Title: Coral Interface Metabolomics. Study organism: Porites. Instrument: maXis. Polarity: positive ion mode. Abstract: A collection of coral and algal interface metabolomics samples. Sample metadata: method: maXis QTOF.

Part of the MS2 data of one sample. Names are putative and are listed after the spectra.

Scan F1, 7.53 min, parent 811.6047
399.2863 100 C24H40NaO3+
400.2893 17
401.2961 4
417.2955 97 C24H42NaO4+
418.2989 25
419.2998 5
420.3134 2
Scan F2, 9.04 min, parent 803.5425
149.0146 6
301.1384 10
302.1384 7
309.1236 3
326.9141 3
409.3832 3
413.2647 100 C24H38NaO4+
414.2681 21
415.2683 4
504.8357 3

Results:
F1 (811.6047): Composition C48H84NaO8+; not identified further. Estimated probability 0.98.
F2 (803.5425): Composition C48H76NaO8+; not identified further. Likely class: Steroids and steroid derivatives.
